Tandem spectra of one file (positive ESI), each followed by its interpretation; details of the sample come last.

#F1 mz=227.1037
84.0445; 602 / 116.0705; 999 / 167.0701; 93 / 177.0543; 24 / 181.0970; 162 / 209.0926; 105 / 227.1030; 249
Peaks explained: 209.0926 C10H13N2O3+, 181.0970 C9H13N2O2+, 116.0705 C5H10NO2+, 84.0445 C4H6NO+. C10H14N2O4, [M+H]+: PyroGlu-Pro or an isomer (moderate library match). C1CC(C(=O)N2CCCC2C(=O)O)NC1=O. Belongs to Carboxylic acids and derivatives. tR 33 s.

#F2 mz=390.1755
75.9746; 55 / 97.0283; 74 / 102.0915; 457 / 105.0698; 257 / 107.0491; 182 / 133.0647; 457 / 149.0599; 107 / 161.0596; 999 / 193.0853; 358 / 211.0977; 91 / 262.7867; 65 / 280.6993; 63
Composition C17H28NO9+; not identified further. Likely class: Organooxygen compounds. tR 122 s.

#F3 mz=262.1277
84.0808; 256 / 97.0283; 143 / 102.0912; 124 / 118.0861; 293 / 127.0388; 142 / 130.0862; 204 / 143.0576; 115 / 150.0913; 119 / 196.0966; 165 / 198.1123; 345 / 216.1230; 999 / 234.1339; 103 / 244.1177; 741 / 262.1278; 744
Peaks explained: 244.1177 C11H18NO5+, 216.1230 C10H18NO4+, 198.1123 C10H16NO3+, 130.0862 C6H12NO2+, 118.0861 C5H12NO2+, 84.0808 C5H10N+. Composition C11H20NO6+; not identified further. Likely class: Carboxylic acids and derivatives. tR 23 s.

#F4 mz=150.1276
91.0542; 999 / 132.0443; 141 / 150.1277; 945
Composition C10H16N+; not identified further. Likely class: Benzene and substituted derivatives. tR 35 s.

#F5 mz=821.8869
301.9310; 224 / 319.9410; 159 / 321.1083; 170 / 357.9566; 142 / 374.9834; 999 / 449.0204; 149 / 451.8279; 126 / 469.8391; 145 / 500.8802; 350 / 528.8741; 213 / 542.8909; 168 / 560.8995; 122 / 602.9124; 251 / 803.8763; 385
Composition C30H19Br2ClF3N3NaO6S+; not identified further. Likely class: Benzene and substituted derivatives. tR 29 s.

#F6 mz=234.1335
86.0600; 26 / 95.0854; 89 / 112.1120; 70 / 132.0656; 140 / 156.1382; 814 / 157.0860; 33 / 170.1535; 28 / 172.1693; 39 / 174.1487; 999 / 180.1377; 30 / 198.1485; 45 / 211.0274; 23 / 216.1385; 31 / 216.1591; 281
Composition C10H20NO5+; not identified further. Another ion of the same compound would help confirm this. tR 115 s.

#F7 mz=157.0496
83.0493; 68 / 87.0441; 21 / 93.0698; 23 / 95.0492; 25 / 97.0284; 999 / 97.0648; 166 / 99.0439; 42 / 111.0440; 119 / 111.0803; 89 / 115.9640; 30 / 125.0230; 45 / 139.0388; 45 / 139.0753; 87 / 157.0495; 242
Likely formula C7H8O4 ([M+H]+, ion C7H9O4+). tR 37 s.

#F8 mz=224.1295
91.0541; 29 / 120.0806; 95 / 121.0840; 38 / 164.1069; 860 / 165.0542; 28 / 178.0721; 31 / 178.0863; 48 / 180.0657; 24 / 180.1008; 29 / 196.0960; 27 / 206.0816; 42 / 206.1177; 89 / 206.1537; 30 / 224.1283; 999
Composition C12H18NO3+; not identified further. tR 37 s.

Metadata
Source given for the study: Homo sapiens
MS platform: Q Exactive
Setting: house
Material: surface swab
Extract: ethanol
Study: Homechem LCMS data
Keywords: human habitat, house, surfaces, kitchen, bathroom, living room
